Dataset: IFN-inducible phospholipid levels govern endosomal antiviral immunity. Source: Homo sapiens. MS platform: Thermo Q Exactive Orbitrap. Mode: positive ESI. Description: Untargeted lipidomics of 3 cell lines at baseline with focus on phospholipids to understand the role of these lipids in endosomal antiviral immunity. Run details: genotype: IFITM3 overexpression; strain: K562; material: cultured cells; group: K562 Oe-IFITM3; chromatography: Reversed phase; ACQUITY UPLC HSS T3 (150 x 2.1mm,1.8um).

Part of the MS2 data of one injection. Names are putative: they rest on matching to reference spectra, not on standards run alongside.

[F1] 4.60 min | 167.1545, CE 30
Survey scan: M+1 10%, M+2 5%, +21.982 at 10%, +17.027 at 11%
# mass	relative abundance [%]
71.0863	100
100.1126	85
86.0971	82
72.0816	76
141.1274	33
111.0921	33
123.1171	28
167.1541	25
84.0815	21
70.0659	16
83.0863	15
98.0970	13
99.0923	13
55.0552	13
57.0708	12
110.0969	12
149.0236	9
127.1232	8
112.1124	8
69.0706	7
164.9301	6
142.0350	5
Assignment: Ion formula C10H19N2+; adduct and structure open.

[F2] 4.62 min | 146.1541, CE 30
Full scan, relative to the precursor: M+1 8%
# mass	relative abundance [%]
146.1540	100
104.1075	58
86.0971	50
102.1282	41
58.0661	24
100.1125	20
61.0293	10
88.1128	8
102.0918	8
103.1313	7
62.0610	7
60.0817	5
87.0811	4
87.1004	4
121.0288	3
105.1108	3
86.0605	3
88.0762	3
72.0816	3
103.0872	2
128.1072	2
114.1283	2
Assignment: Ion formula C8H20NO+; adduct and structure open.

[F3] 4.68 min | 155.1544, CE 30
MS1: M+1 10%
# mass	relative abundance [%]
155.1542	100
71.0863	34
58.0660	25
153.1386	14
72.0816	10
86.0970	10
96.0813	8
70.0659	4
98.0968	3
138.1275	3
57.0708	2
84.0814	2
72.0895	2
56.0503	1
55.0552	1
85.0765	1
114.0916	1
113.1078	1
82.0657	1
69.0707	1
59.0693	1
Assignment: Ion formula C9H19N2+; adduct and structure open.

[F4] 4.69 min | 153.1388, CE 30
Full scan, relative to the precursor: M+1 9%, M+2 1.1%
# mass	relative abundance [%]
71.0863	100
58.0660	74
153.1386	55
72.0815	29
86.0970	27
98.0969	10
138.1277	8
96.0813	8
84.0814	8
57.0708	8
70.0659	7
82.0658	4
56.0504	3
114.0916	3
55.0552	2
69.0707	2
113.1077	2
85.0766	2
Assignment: Ion formula C9H17N2+; adduct and structure open.

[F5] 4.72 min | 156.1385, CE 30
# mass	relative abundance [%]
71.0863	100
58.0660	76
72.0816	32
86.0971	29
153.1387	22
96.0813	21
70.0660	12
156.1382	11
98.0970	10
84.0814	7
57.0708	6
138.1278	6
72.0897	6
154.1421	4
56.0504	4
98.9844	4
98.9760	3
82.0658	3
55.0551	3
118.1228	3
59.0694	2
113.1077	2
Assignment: C9H18NO+; most likely C9H17NO as [M+H]+. No structure assigned.

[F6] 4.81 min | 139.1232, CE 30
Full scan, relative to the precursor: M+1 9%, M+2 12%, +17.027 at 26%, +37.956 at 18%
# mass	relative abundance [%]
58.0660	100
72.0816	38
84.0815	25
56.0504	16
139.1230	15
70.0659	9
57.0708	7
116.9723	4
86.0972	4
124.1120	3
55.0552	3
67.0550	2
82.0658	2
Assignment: Ion formula C8H15N2+; adduct and structure open.

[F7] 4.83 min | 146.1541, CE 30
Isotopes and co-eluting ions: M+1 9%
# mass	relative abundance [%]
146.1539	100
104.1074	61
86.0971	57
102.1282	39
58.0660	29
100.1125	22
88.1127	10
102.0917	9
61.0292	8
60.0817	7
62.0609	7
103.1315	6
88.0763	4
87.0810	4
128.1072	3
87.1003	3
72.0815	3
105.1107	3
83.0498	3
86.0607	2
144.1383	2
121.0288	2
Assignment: Ion formula C8H20NO+; adduct and structure open. Class: Organonitrogen compounds.

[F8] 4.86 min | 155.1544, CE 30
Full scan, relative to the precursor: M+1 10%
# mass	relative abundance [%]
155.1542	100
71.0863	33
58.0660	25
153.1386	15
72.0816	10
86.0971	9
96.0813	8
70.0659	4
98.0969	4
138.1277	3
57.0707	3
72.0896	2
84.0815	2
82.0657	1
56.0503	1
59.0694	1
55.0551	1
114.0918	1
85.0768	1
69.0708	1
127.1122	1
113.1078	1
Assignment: Ion formula C9H19N2+; adduct and structure open.

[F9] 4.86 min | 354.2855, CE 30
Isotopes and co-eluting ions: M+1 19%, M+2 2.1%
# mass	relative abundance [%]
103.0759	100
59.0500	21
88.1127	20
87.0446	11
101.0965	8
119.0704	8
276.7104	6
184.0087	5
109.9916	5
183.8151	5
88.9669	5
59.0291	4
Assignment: C17H40NO6+; most likely C17H36O6 as [M+NH4]+. No structure assigned.
Structure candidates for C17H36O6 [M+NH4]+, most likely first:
CCCCOCCOCCOCOCCOCCOCCCC (0.40)
not listed (0.60)

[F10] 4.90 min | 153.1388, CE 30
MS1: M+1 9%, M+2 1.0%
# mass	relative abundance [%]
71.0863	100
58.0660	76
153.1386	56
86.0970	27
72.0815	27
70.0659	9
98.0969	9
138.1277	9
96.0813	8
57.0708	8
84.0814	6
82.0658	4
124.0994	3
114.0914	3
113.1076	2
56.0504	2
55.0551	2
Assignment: Ion formula C9H17N2+; adduct and structure open.

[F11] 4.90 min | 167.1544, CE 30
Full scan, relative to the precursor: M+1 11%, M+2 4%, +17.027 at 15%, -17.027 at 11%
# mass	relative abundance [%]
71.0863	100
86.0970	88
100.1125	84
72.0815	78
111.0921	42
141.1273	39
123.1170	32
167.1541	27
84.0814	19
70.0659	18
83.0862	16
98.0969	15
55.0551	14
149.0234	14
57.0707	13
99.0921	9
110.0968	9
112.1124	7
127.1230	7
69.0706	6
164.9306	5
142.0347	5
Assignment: Ion formula C10H19N2+; adduct and structure open.

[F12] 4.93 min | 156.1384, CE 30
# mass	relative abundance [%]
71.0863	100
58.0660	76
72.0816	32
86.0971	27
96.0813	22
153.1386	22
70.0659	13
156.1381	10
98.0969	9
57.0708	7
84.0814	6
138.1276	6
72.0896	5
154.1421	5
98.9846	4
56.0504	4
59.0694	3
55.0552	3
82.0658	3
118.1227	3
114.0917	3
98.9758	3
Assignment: C9H18NO+; most likely C9H17NO as [M+H]+. No structure assigned.

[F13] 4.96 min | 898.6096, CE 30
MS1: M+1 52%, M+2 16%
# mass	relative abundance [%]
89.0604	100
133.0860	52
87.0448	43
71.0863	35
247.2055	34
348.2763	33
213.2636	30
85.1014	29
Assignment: Ion formula C45H88NO16+; adduct and structure open.

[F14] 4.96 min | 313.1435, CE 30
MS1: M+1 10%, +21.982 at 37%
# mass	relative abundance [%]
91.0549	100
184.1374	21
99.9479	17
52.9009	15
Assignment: Ion formula C19H21O4+; adduct and structure open.
Structure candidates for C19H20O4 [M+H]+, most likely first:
Benzyl butyl phthalate, CCCCOC(=O)c1ccccc1C(=O)OCc1ccccc1 (0.36)
not listed (0.64)

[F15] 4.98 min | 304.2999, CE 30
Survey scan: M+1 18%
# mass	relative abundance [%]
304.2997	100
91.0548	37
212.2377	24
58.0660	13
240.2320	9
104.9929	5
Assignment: Ion formula C21H38N+; adduct and structure open. Class: Benzene and substituted derivatives.

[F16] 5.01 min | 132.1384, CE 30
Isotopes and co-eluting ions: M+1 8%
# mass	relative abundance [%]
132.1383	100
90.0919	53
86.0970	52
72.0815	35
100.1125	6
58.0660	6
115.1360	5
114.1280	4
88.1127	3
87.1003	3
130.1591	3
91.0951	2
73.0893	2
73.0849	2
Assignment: Ion formula C7H18NO+; adduct and structure open.

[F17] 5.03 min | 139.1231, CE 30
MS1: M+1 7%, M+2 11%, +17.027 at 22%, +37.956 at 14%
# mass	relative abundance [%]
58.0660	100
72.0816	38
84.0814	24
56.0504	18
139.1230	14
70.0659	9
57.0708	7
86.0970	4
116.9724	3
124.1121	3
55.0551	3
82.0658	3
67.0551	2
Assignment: Ion formula C8H15N2+; adduct and structure open.

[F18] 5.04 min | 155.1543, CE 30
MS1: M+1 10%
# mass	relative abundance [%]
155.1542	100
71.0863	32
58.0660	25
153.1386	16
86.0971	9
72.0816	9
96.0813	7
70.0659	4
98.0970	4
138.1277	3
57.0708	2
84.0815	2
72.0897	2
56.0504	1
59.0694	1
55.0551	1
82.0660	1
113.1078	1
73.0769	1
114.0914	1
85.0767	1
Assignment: Ion formula C9H19N2+; adduct and structure open.

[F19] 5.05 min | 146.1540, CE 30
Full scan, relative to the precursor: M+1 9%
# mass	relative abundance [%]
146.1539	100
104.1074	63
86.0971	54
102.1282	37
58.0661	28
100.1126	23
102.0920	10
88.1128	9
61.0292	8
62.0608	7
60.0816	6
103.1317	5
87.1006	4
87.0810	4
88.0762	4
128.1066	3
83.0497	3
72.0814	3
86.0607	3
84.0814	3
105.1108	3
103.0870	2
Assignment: Ion formula C8H20NO+; adduct and structure open.

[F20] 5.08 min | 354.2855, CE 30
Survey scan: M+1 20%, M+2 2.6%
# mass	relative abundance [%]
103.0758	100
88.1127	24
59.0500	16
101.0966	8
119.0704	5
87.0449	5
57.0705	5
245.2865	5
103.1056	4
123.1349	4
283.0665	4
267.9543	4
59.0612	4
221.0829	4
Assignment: Ion formula C17H40NO6+; adduct and structure open. Class: Organooxygen compounds.

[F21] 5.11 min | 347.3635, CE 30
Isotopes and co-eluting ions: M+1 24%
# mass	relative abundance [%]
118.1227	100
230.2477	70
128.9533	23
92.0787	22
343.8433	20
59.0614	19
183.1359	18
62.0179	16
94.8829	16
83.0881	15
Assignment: No annotation.

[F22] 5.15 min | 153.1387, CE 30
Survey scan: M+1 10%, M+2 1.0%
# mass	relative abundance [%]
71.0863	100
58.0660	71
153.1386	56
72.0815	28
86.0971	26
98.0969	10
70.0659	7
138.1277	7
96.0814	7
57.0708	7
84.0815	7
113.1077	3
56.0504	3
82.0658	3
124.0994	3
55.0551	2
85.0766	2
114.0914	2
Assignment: Ion formula C9H17N2+; adduct and structure open.

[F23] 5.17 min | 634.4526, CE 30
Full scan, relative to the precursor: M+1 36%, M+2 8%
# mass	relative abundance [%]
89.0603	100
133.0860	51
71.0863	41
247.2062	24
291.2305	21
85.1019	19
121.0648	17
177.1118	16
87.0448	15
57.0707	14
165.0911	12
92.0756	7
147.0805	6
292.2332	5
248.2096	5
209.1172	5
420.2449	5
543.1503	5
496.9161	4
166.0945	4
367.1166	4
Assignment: [M+NH4]+, C33H60O10, CCCCCCCCCc1ccc(OCCOCCOCCOCCOCCOCCOCCOCCOCCO)cc1, Nonoxynol-9 [level 2]

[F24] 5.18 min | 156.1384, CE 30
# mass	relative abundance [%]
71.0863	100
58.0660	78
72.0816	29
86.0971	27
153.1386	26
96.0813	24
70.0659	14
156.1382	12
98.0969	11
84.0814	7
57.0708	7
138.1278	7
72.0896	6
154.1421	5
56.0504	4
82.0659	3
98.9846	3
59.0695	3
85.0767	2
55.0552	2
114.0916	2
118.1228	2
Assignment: C9H18NO+; most likely C9H17NO as [M+H]+. No structure assigned.

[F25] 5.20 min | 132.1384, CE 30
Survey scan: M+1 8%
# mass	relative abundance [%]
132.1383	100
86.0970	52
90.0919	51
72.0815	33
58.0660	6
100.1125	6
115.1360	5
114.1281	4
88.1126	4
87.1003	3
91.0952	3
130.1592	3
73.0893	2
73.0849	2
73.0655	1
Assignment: Ion formula C7H18NO+; adduct and structure open. Class: Organonitrogen compounds.
